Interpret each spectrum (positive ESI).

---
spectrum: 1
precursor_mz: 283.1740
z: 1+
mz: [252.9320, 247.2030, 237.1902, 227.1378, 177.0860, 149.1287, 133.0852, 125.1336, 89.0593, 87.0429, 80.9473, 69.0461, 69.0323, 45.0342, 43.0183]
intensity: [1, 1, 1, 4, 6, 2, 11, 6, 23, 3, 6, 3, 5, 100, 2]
ann: [null, null, null, null, null, null, "C6H13O3+", null, "C4H9O2+", null, null, null, "C4H5O+", "C2H5O+", null]
ID: Best structure, with high confidence: Hexaethylene glycol, OCCOCCOCCOCCOCCOCCO (C12H26O7, [M+H]+). Class: Organooxygen compounds. Confidence 0.94.
Ranked candidates for C12H26O7 [M+H]+: 94% Hexaethylene glycol, OCCOCCOCCOCCOCCOCCO; 6% other

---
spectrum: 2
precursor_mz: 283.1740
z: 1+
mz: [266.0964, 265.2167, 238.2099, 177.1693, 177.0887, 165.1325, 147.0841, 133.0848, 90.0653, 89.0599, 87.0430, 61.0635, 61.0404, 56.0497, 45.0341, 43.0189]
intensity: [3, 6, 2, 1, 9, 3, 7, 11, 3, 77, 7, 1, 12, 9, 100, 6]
ann: [null, null, null, null, null, null, null, "C6H13O3+", null, "C4H9O2+", "C4H7O2+", null, null, null, "C2H5O+", "C2H3O+"]
ID: Best structure, with high confidence: Hexaethylene glycol, OCCOCCOCCOCCOCCOCCO (C12H26O7, [M+H]+). Class: Organooxygen compounds. Confidence 0.94.
Ranked candidates for C12H26O7 [M+H]+: 94% Hexaethylene glycol, OCCOCCOCCOCCOCCOCCO; 6% other

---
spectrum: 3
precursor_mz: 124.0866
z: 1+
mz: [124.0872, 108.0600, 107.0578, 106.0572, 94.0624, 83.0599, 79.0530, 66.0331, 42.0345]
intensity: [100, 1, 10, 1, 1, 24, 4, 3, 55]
ann: ["C6H10N3+ precursor", null, null, null, null, "C4H7N2+", null, "C4H4N+", "C2H4N+"]
ID: Ion formula C6H10N3+; adduct and structure open. Confidence 1.00.

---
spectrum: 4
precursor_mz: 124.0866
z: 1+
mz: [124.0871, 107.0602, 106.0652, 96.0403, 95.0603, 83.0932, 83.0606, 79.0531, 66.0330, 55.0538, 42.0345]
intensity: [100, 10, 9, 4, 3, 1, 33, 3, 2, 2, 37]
ann: ["C6H10N3+ precursor", "C6H7N2+", null, null, "C5H7N2+", null, "C4H7N2+", null, "C4H4N+", "C4H7+", "C2H4N+"]
ID: Ion formula C6H10N3+; adduct and structure open. Confidence 1.00.

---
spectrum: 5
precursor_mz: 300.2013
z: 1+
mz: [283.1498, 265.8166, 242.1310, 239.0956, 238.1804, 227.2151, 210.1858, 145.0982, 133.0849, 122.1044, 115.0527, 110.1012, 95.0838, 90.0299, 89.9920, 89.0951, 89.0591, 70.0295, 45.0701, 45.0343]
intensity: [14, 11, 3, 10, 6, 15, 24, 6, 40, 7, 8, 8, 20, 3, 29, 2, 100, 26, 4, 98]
ann: [null, null, null, null, null, null, null, null, "C6H13O3+", null, null, null, null, null, null, null, "C4H9O2+", null, null, "C2H5O+"]
ID: Ion formula C12H30NO7+; adduct and structure open. Confidence 0.91.

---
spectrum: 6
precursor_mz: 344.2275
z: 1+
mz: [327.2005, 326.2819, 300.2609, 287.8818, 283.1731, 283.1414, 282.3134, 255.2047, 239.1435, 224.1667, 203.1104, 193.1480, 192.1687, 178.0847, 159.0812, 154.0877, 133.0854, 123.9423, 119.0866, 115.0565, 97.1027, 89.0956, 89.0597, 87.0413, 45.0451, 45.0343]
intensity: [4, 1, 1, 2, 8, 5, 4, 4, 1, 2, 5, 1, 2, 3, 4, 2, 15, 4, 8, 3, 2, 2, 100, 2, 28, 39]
ann: [null, null, null, null, "C12H27O7+", null, null, null, null, null, null, null, null, null, "C11H11O+", null, "C6H13O3+", null, null, null, null, null, "C4H9O2+", null, null, "C2H5O+"]
ID: Best structure, with high confidence: heptaethylene glycol, OCCOCCOCCOCCOCCOCCOCCO (C14H30O8, [M+NH4]+). Class: Organooxygen compounds. Confidence 0.93.
Ranked candidates for C14H30O8 [M+NH4]+: 93% heptaethylene glycol, OCCOCCOCCOCCOCCOCCOCCO; 7% other

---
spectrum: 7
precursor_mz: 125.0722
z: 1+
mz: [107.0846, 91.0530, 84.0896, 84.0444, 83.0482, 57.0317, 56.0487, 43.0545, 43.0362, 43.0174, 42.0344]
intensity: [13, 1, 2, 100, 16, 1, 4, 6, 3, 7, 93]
ann: [null, null, null, "C4H6NO+", "C5H7O+", null, "C3H6N+", "C3H7+", null, "C2H3O+", "C2H4N+"]
ID: Ion formula C6H9N2O+; adduct and structure open. Confidence 0.91.

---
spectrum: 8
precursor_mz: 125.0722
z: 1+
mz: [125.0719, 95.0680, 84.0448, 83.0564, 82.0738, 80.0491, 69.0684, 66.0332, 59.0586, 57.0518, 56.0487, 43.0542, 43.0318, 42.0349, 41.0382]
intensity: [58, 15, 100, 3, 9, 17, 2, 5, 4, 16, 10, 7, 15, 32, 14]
ann: ["C6H9N2O+ precursor", null, "C4H6NO+", null, null, "C5H6N+", null, "C4H4N+", null, null, "C3H6N+", "C3H7+", null, "C2H4N+", "C3H5+"]
ID: Ion formula C6H9N2O+; adduct and structure open. Confidence 0.91.

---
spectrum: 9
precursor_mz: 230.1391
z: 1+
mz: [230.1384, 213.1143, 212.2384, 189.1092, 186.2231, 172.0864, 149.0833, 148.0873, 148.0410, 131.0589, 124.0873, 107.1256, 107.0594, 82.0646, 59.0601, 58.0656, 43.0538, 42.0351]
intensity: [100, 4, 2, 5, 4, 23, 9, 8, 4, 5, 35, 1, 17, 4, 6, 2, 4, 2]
ann: ["C12H16N5+ precursor", "C12H13N4+", null, null, null, "C10H10N3+", null, "C8H10N3+", null, null, "C6H10N3+", null, "C6H7N2+", "C5H8N+", "C2H7N2+", "C3H8N+", "C3H7+", null]
ID: Ion formula C12H16N5+; adduct and structure open. Class: Diazines. Confidence 1.00.

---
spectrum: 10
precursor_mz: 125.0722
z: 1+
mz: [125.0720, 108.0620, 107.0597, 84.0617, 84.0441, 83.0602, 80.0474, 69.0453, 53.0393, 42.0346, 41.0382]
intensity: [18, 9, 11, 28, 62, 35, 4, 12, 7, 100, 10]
ann: ["C6H9N2O+ precursor", null, "C6H7N2+", null, "C4H6NO+", "C4H7N2+", null, "C3H5N2+", "C4H5+", "C2H4N+", "C3H5+"]
ID: Ion formula C6H9N2O+; adduct and structure open. Confidence 0.91.

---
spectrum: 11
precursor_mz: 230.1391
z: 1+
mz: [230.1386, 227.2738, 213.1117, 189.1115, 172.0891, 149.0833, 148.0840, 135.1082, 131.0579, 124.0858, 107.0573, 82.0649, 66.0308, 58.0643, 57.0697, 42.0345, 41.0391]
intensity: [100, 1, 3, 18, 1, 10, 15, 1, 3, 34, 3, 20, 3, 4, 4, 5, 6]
ann: ["C12H16N5+ precursor", null, "C12H13N4+", null, null, null, null, null, null, "C6H10N3+", null, "C5H8N+", null, "C3H8N+", "C4H9+", "C2H4N+", "C3H5+"]
ID: Ion formula C12H16N5+; adduct and structure open. Class: Diazines. Confidence 0.94.

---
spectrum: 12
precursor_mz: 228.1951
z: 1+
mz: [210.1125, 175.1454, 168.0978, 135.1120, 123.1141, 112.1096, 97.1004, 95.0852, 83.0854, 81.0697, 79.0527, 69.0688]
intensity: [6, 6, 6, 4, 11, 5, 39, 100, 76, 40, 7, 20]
ann: [null, null, null, null, null, null, "C7H13+", "C7H11+", "C6H11+", "C6H9+", null, "C5H9+"]
ID: Ion formula C13H26NO2+; adduct and structure open. Confidence 1.00.

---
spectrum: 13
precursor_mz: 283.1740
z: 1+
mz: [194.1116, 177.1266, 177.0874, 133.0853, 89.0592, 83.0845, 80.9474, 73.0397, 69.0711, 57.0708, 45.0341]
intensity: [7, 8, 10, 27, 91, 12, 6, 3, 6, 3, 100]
ann: [null, null, null, "C6H13O3+", "C4H9O2+", "C6H11+", null, null, null, null, "C2H5O+"]
ID: Best structure, with high confidence: Hexaethylene glycol, OCCOCCOCCOCCOCCOCCO (C12H26O7, [M+H]+). Class: Organooxygen compounds. Confidence 0.95.
Ranked candidates for C12H26O7 [M+H]+: 95% Hexaethylene glycol, OCCOCCOCCOCCOCCOCCO; 5% other

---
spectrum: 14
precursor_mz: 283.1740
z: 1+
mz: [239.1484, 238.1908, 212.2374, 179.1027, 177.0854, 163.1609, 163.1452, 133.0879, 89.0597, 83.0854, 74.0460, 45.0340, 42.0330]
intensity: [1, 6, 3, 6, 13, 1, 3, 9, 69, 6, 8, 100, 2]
ann: [null, null, null, null, null, null, null, null, "C4H9O2+", "C6H11+", null, "C2H5O+", null]
ID: Best structure, with high confidence: Hexaethylene glycol, OCCOCCOCCOCCOCCOCCO (C12H26O7, [M+H]+). Class: Organooxygen compounds. Confidence 0.95.
Ranked candidates for C12H26O7 [M+H]+: 95% Hexaethylene glycol, OCCOCCOCCOCCOCCOCCO; 5% other

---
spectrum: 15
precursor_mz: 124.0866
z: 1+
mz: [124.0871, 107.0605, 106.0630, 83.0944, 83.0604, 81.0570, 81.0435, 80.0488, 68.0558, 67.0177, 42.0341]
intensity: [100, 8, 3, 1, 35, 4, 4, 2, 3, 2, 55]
ann: ["C6H10N3+ precursor", "C6H7N2+", null, null, "C4H7N2+", null, "C4H5N2+", "C5H6N+", null, null, "C2H4N+"]
ID: Ion formula C6H10N3+; adduct and structure open. Confidence 1.00.

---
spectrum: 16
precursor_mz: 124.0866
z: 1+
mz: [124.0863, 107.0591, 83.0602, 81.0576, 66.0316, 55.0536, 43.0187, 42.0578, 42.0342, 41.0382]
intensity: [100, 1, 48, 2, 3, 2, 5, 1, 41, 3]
ann: ["C6H10N3+ precursor", null, "C4H7N2+", null, null, "C4H7+", null, null, "C2H4N+", "C3H5+"]
ID: Ion formula C6H10N3+; adduct and structure open. Confidence 0.98.

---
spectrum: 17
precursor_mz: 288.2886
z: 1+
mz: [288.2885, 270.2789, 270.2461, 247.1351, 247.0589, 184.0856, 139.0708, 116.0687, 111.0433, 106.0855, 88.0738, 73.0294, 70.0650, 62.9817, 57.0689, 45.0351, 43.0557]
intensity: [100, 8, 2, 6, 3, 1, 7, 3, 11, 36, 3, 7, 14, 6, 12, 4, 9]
ann: ["C17H38NO2+ precursor", "C17H36NO+", null, null, null, null, null, null, null, null, null, "C3H5O2+", null, null, "C4H9+", null, null]
ID: Ion formula C17H38NO2+; adduct and structure open. Class: Fatty Acyls. Confidence 1.00.

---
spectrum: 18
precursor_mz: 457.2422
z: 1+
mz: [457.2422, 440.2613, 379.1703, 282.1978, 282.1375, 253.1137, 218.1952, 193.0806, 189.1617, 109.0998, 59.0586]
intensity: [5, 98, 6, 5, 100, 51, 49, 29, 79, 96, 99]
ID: Unassigned.

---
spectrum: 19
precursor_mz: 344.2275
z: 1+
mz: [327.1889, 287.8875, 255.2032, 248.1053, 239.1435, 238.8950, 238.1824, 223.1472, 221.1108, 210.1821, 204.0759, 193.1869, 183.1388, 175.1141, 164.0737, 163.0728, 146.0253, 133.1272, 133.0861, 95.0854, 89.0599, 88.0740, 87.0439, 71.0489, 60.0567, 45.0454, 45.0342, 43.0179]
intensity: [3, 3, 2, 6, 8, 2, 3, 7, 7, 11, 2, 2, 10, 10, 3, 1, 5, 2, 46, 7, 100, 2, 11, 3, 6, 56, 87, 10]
ann: [null, null, null, null, null, null, null, null, null, null, null, null, "C11H19O2+", null, null, null, null, null, "C6H13O3+", "C7H11+", "C4H9O2+", null, "C4H7O2+", null, null, null, "C2H5O+", "C2H3O+"]
ID: Best structure, with high confidence: heptaethylene glycol, OCCOCCOCCOCCOCCOCCOCCO (C14H30O8, [M+NH4]+). Class: Organooxygen compounds. Confidence 0.94.
Ranked candidates for C14H30O8 [M+NH4]+: 94% heptaethylene glycol, OCCOCCOCCOCCOCCOCCOCCO; 6% other

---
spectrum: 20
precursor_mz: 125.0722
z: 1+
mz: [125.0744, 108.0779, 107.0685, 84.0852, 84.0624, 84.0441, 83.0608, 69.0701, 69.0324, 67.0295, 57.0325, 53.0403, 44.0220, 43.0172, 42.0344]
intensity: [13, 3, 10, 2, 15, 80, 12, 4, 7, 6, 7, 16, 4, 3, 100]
ann: [null, null, null, null, null, "C4H6NO+", "C4H7N2+", "C5H9+", "C4H5O+", "C3H3N2+", "C3H5O+", null, null, null, "C2H4N+"]
ID: Ion formula C6H9N2O+; adduct and structure open. Confidence 0.91.

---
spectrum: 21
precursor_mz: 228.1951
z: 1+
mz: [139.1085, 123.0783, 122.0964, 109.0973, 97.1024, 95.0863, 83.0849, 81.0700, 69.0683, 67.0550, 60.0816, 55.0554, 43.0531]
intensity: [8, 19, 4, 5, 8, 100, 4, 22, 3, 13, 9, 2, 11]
ann: [null, null, null, null, null, "C7H11+", "C6H11+", "C6H9+", null, "C5H7+", null, null, "C3H7+"]
ID: Ion formula C13H26NO2+; adduct and structure open. Confidence 1.00.

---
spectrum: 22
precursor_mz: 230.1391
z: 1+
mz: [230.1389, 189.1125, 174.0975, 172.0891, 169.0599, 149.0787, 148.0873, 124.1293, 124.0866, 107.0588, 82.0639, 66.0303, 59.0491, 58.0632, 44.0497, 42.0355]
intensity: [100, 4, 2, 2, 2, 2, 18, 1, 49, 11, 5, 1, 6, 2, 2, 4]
ann: ["C12H16N5+ precursor", "C10H13N4+", null, null, null, null, "C8H10N3+", null, "C6H10N3+", null, "C5H8N+", null, null, null, null, null]
ID: Ion formula C12H16N5+; adduct and structure open. Class: Diazines. Confidence 0.94.

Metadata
Source: Homo sapiens
MS platform: 6545 Q-TOF LC/MS
Title: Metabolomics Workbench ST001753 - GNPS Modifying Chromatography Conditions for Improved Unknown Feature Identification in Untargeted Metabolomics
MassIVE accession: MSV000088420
